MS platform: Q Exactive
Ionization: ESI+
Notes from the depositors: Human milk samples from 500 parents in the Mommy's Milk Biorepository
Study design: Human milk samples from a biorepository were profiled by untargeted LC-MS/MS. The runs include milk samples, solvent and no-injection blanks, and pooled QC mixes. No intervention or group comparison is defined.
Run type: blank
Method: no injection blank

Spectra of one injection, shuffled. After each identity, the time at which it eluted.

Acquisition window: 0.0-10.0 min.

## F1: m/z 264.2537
strong (>30%): 57.0704 [C4H9+] 71.0859 [C5H11+] 85.1014 [C6H13+] 89.0599 107.0704 [C4H11O3+]
medium (5-30%): 58.0738 108.0738 247.2268 [C14H31O3+ loss of NH3]
weak (<5%): 59.0497 [C3H7O+] 81.0698 [C6H9+] 90.0632 95.0857 [C7H11+] 109.0650 128.9537 159.1172 176.0718 222.1110 229.1938
Annotation: C14H34NO3+; most likely C14H30O3 as [M+NH4]+. No structure assigned. Confidence 0.96. Eluted at 5.2 min.
Ranked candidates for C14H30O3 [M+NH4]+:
2-(2-decoxyethoxy)ethanol, CCCCCCCCCCOCCOCCO 24%
2-[2-(8-methylnonoxy)ethoxy]ethanol, CC(C)CCCCCCCOCCOCCO 8%
2-[2-(7-methylnonoxy)ethoxy]ethanol, CCC(C)CCCCCCOCCOCCO 4%
other 64%

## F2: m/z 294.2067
strong (>30%): 161.0963 [C11H13O+] 203.1068 221.1175 [C13H17O3+ loss of C4H11N]
medium (5-30%): 57.0704 [C4H9+] 90.9768 165.0548 [C9H9O3+] 175.1120 [C12H15O+] 179.1070 [C11H15O2+] 204.1102 222.1209 294.2065 [C17H28NO3+ (precursor)]
weak (<5%): 158.9643 162.0998 277.1804
Annotation: Composition C17H28NO3+; not identified further. Confidence 1.00. Eluted at 5.3 min.

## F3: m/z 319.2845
strong (>30%): 89.0599 151.0967 [C6H15O4+]
medium (5-30%): 107.0704 [C4H11O3+] 133.0861
weak (<5%): 57.0704 [C4H9+] 71.0859 [C5H11+] 90.0632 152.0999
Annotation: [M+H]+ of Triethylene Glycol Monododecyl Ether (C18H38O4); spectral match. CCCCCCCCCCCCOCCOCCOCCO Chain, branch and double-bond positions are not determined. Eluted at 5.8 min.

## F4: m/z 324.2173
strong (>30%): 57.0704 [C4H9+] 149.0235 [C8H5O3+]
medium (5-30%): 89.0598 150.0269 151.0966 [C6H15O4+]
weak (<5%): 58.0738 91.8966 95.0856 [C7H11+] 109.1010 153.9191 205.0854 209.1174 239.1129 307.2121
Annotation: C18H30NO4+; most likely C18H26O4 as [M+NH4]+. No structure assigned. Confidence 0.91. Eluted at 5.6 min.

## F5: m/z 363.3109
strong (>30%): 89.0598 133.0860 195.1228 [C8H19O5+]
medium (5-30%): 90.9768 95.0160 107.0704 [C4H11O3+] 151.0966 [C6H15O4+] 158.9640 177.1120
weak (<5%): 57.0704 90.0632 134.0893 196.1263 327.2714
Annotation: C20H43O5+; most likely C20H42O5 as [M+H]+. No structure assigned. Class: Organooxygen compounds. Confidence 0.98. Eluted at 5.8 min.
Ranked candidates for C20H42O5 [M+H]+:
3,6,9,12-Tetraoxatetracosan-1-ol, CCCCCCCCCCCCOCCOCCOCCOCCO 30%
2-[2-[2-[2-(3-methylundecoxy)ethoxy]ethoxy]ethoxy]ethanol, CCCCCCCCC(C)CCOCCOCCOCCOCCO 3%
2-[2-[2-(2-dodecan-2-yloxyethoxy)ethoxy]ethoxy]ethanol, CCCCCCCCCCC(C)OCCOCCOCCOCCO 3%
other 64%

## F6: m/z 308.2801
strong (>30%): 89.0599 151.0967 [C6H15O4+]
medium (5-30%): 57.0704 [C4H9+] 71.0859 [C5H11+] 85.1013 [C6H13+] 98.9842 133.0861 291.2528 [C16H35O4+ loss of NH3]
weak (<5%): 90.0632 107.0704 [C4H11O3+] 152.1002 293.1742
Annotation: C16H38NO4+; most likely C16H34O4 as [M+NH4]+. No structure assigned. Confidence 0.96. Eluted at 5.2 min.
Ranked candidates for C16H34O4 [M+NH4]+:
2-[2-(2-decoxyethoxy)ethoxy]ethanol, CCCCCCCCCCOCCOCCOCCO 49%
2-[2-[2-(8-methylnonoxy)ethoxy]ethoxy]ethanol, CC(C)CCCCCCCOCCOCCOCCO 14%
2-[2-[2-(3-methylnonoxy)ethoxy]ethoxy]ethanol, CCCCCCC(C)CCOCCOCCOCCO 6%
2-[2-[2-(7-methylnonoxy)ethoxy]ethoxy]ethanol, CCC(C)CCCCCCOCCOCCOCCO 4%
other 27%

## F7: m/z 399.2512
strong (>30%): 55.0548 [C4H7+] 57.0704 [C4H9+ from *CCCC] 83.0857 [C6H11+] 101.0962 [C6H13O+ from *CCOCCCC] 199.0731 [C6H16O5P+] 299.1620 [C12H28O6P+ from *OP(=O)(OCCOCCCC)OCCOCCCC]
medium (5-30%): 59.0496 [C3H7O+] 98.9843 [H4O4P+] 125.0000 [C2H6O4P+] 143.0105 [C2H8O5P+] 200.0764 300.1653
weak (<5%): 58.0738 74.0967 399.2504 [C18H40O7P+ (precursor)]
Annotation: Best structure, with high confidence: Tri(butoxyethyl)phosphate, CCCCOCCOP(=O)(OCCOCCCC)OCCOCCCC (C18H39O7P, [M+H]+). Class: Organic phosphoric acids and derivatives. Confidence 0.97. Eluted at 5.4 min.
Ranked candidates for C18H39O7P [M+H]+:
Tri(butoxyethyl)phosphate, CCCCOCCOP(=O)(OCCOCCCC)OCCOCCCC 97%
other 3%

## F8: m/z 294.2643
strong (>30%): 71.0859 [C5H11+] 89.0598 151.0967 [C6H15O4+]
medium (5-30%): 57.0704 [C4H9+] 85.1013 [C6H13+] 90.9767 133.0860 158.9643 277.2376 [C15H33O4+ loss of NH3]
weak (<5%): 90.0631 100.0759 107.0704 [C4H11O3+] 152.1000 215.2009 221.1175 278.2411
Annotation: C15H36NO4+; most likely C15H32O4 as [M+NH4]+. No structure assigned. Class: Organooxygen compounds. Confidence 0.99. Eluted at 4.9 min.
Ranked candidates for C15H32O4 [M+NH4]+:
2-[2-(2-nonoxyethoxy)ethoxy]ethanol, CCCCCCCCCOCCOCCOCCO 49%
2-[2-[2-(7-methyloctoxy)ethoxy]ethoxy]ethanol, CC(C)CCCCCCOCCOCCOCCO 4%
2-[2-[2-(6-methyloctoxy)ethoxy]ethoxy]ethanol, CCC(C)CCCCCOCCOCCOCCO 4%
other 43%

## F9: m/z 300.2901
strong (>30%): 69.0703 [C5H9+] 81.0701 [C6H9+] 83.0858 [C6H11+] 95.0857 [C7H11+] 97.1013 [C7H13+] 109.1013 [C8H13+] 135.1169 [C10H15+] 247.2422 [C18H31+ loss of 2 H2O + NH3] 265.2526 [C18H33O+ loss of H2O + NH3] 282.2794 [C18H36NO+ loss of H2O] 283.2634 [C18H35O2+ loss of NH3] 283.2827
medium (5-30%): 55.0548 [C4H7+] 57.0704 [C4H9+] 60.0449 [C2H6NO+] 62.0605 [C2H8NO+] 67.0546 [C5H7+] 71.0860 [C5H11+] 85.1013 [C6H13+] 89.0600 93.0700 [C7H9+] 97.0649 [C6H9O+] 111.0804 [C7H11O+] 111.1169 [C8H15+] 121.1013 [C9H13+] 123.1167 [C9H15+] 125.0960 [C8H13O+] 149.1325 [C11H17+]
Annotation: Composition C18H38NO2+; not identified further. Confidence 1.00. Eluted at 5.1 min.

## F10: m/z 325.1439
strong (>30%): 179.0857 [C14H11+] 207.1171 [C16H15+]
medium (5-30%): 165.0700 [C13H9+] 180.0889 205.0650 [C15H9O+] 208.1203 233.0362 251.1069 [C17H15O2+ loss of C3H6O2]
weak (<5%): 178.0778 206.0683 223.0757 252.1105
Annotation: Composition C20H21O4+; not identified further. Confidence 1.00. Eluted at 5.3 min.

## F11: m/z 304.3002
strong (>30%): 304.3001 [C21H38N+ (precursor)]
medium (5-30%): 80.0497 [C5H6N+] 90.9767
weak (<5%): 57.0704 [C4H9+] 71.0859 [C5H11+] 81.0530 85.1013 [C6H13+] 89.0598 107.0704 111.1169 [C8H15+] 151.0966 199.1693
Annotation: [M]+ of C21H38N: Cetylpyridinium, CCCCCCCCCCCCCCCC[n+]1ccccc1, or an isomer much like it. Class: Pyridines and derivatives. Confidence 0.91. Eluted at 5.4 min.
Ranked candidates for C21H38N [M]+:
Cetylpyridinium, CCCCCCCCCCCCCCCC[n+]1ccccc1 91%
other 9%

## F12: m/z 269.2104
strong (>30%): 69.0703 [C5H9+] 83.0858 [C6H11+] 95.0856 [C7H11+] 109.1013 [C8H13+] 123.1169 [C9H15+] 137.1326 [C10H17+]
medium (5-30%): 55.0548 [C4H7+] 57.0704 [C4H9+] 67.0547 [C5H7+] 71.0859 [C5H11+] 81.0701 [C6H9+] 85.0649 [C5H9O+] 85.1013 [C6H13+] 97.0649 [C6H9O+] 97.1013 [C7H13+] 107.0854 [C8H11+] 110.1046 111.1169 [C8H15+] 121.1015 [C9H13+] 127.1117 [C8H15O+] 135.1168 [C10H15+] 149.1326 [C11H17+] 151.1483 [C11H19+] 163.1483 [C12H19+] 177.1639 [C13H21+ loss of C3H8O3] 191.1797 [C14H23+ loss of C2H6O3] 233.2265 269.2089 [C16H29O3+ (precursor)]
Annotation: Composition C16H29O3+; not identified further. Confidence 0.99. Eluted at 5.5 min.

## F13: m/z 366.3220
strong (>30%): 89.0599 133.0861 195.1230 [C8H19O5+]
medium (5-30%): 57.0704 [C4H9+] 71.0859 [C5H11+] 85.0650 [C5H9O+] 85.1014 [C6H13+] 151.0966 [C6H15O4+] 177.1122 349.2949 [C19H41O5+ loss of NH3] 350.2986
weak (<5%): 90.0633 97.1014 107.0704 [C4H11O3+]
Annotation: C19H44NO5+; most likely C19H40O5 as [M+NH4]+. No structure assigned. Class: Organooxygen compounds. Confidence 0.99. Eluted at 5.5 min.
Ranked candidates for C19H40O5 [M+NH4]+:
2-[2-[2-(2-undecoxyethoxy)ethoxy]ethoxy]ethanol, CCCCCCCCCCCOCCOCCOCCOCCO 50%
2-[2-[2-[2-(9-methyldecoxy)ethoxy]ethoxy]ethoxy]ethanol, CC(C)CCCCCCCCOCCOCCOCCOCCO 4%
other 46%

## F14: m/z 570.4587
strong (>30%): 89.0598 [C4H9O2+] 133.0860 [C6H13O3+]
medium (5-30%): 177.1123 [C8H17O4+] 371.2281 [C16H35O9+]
weak (<5%): 87.0442 [C4H7O2+] 90.0632
Annotation: C29H64NO9+; most likely C29H60O9 as [M+NH4]+. No structure assigned. Class: Organooxygen compounds. Confidence 0.96. Eluted at 5.9 min.
Ranked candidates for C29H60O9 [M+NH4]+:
CCCCCCCCCCCC(C)OCCOCCOCCOCCOCCOCCOCCOCCO 26%
CCCCCCCCCCCCCOCCOCCOCCOCCOCCOCCOCCOCCO 14%
CCCCCCCCCCC(CC)OCCOCCOCCOCCOCCOCCOCCOCCO (in silico) 4%
CCCCCCC(CCCCCC)OCCOCCOCCOCCOCCOCCOCCOCCO (in silico) 3%
other 53%

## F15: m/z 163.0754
strong (>30%): 105.0336 [C7H5O+ loss of C3H6O] 116.0708 163.0756 [C10H11O2+ (precursor)]
medium (5-30%): 61.0289 [C2H5O2+] 72.0448 73.0288 [C3H5O2+ loss of C7H6] 85.0286 [C4H5O2+ loss of C6H6] 105.0700 [C8H9+ loss of C2H2O2] 106.0369 117.0741 134.0811 136.0758 145.0761 146.0605
weak (<5%): 69.0340 [C4H5O+ loss of C6H6O] 70.0655 74.0603 89.0600 91.0390 122.0602 144.0654
Annotation: Composition C10H11O2+; not identified further. Possibly formed in the source. Confidence 0.98. Eluted at 5.5 min.

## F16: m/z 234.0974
strong (>30%): 73.0288 [C3H5O2+] 188.0918 [C8H14NO4+ loss of CH2O2]
medium (5-30%): 57.0704 [C4H9+] 71.0859 [C5H11+] 81.0338 [C5H5O+] 89.0598 [C4H9O2+] 95.0491 [C6H7O+] 101.0599 [C5H9O2+] 108.0445 [C6H6NO+] 110.0601 [C6H8NO+] 111.0442 [C6H7O2+] 126.0550 [C6H8NO2+] 138.0552 [C7H8NO2+ loss of C2H8O4] 140.0710 [C7H10NO2+ loss of C2H6O4] 155.0702 [C8H11O3+ loss of CH5NO3] 173.0809 [C8H13O4+ loss of CH3NO2] 179.1072 188.0707 192.0655 208.0971 215.0814 217.0974 217.1075 218.0812 234.0973 [C9H16NO6+ (precursor)]
weak (<5%): 95.0129 [C5H3O2+] 121.1012 183.2332
Annotation: Composition C9H16NO6+; not identified further. Confidence 0.97. Eluted at 4.9 min.
Ranked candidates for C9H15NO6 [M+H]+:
2-[bis(2-formyloxyethyl)amino]ethyl formate, O=COCCN(CCOC=O)CCOC=O 16%
2-[(1-carboxy-2-methylpropyl)amino]butanedioic acid, CC(C)C(NC(CC(=O)O)C(=O)O)C(=O)O 4%
2-[[(1S)-1-carboxyethyl]amino]hexanedioic acid, CC(NC(CCCC(=O)O)C(=O)O)C(=O)O 3%
other 77%

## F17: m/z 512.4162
strong (>30%): 89.0598 [C4H9O2+] 133.0860 [C6H13O3+]
medium (5-30%): 177.1122 [C8H17O4+] 327.2016 [C14H31O8+]
weak (<5%): 90.0632 134.0892 328.2048
Annotation: C26H58NO8+; most likely C26H54O8 as [M+NH4]+. No structure assigned. Class: Organooxygen compounds. Confidence 0.96. Eluted at 5.7 min.
Ranked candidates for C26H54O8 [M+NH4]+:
Dodecylheptaglycol, CCCCCCCCCCCCOCCOCCOCCOCCOCCOCCOCCO 30%
CCCCCCCCCCC(C)OCCOCCOCCOCCOCCOCCOCCO (in silico) 5%
other 65%

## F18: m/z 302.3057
strong (>30%): 302.3056 [C18H40NO2+ (precursor)]
medium (5-30%): 88.0758 106.0863 284.2943 [C18H38NO+ loss of H2O]
weak (<5%): 54.9868 57.0703 [C4H9+] 67.0546 [C5H7+] 69.0702 [C5H9+] 70.0655 71.0495 [C4H7O+] 81.9303 85.0650 [C5H9O+] 89.0790 90.9768 95.0855 [C7H11+] 97.0647 [C6H9O+] 102.0915 111.1169 [C8H15+] 113.0230 131.0860 155.1924 170.9668 237.0534 257.1012
Annotation: Composition C18H40NO2+; not identified further. Class: Fatty Acyls. Confidence 1.00. Eluted at 4.7 min.

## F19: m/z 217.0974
strong (>30%): 80.9481 81.0337 [C5H5O+] 175.0867 [C10H11N2O+ loss of C2H2O] 176.0708 [C10H10NO2+ loss of C2H3N] 189.1023 [C11H13N2O+ loss of CO] 190.0866 [C11H12NO2+ loss of HCN] 217.0973 [C12H13N2O2+ (precursor)]
medium (5-30%): 80.0498 [C5H6N+] 82.0653 [C5H8N+] 82.9452 83.0494 [C5H7O+] 83.0858 84.0665 89.0598 90.9769 94.0653 [C6H8N+] 108.0444 [C6H6NO+] 111.0440 [C6H7O2+] 122.0601 [C7H8NO+ loss of C5H5NO] 126.0549 [C6H8NO2+ loss of C6H5N] 148.0760 [C9H10NO+ loss of C3H3NO] 150.0552 [C8H8NO2+ loss of C4H5N] 155.0706 173.0809 176.0896 199.0868 [C12H11N2O+ loss of H2O] 200.0705 [C12H10NO2+ loss of NH3] 200.0906
Annotation: Composition C12H13N2O2+; not identified further. Confidence 0.99. Eluted at 4.8 min.

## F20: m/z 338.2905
strong (>30%): 71.0859 [C5H11+] 89.0598 133.0861 195.1228 [C8H19O5+] 321.2639 [C17H37O5+ loss of NH3]
medium (5-30%): 57.0704 [C4H9+] 85.1014 [C6H13+] 151.0965 [C6H15O4+] 177.1122 215.2006 322.2671
weak (<5%): 69.0703 [C5H9+] 73.0652 90.0631 109.1011 196.1261
Annotation: C17H40NO5+; most likely C17H36O5 as [M+NH4]+. No structure assigned. Class: Organooxygen compounds. Confidence 0.98. Eluted at 4.9 min.
Ranked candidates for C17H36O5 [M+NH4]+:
2-[2-[2-(2-nonoxyethoxy)ethoxy]ethoxy]ethanol, CCCCCCCCCOCCOCCOCCOCCO 29%
2-[2-[2-[2-(7-methyloctoxy)ethoxy]ethoxy]ethoxy]ethanol, CC(C)CCCCCCOCCOCCOCCOCCO 18%
2-[2-[2-[2-(6-methyloctoxy)ethoxy]ethoxy]ethoxy]ethanol, CCC(C)CCCCCOCCOCCOCCOCCO 9%
other 44%
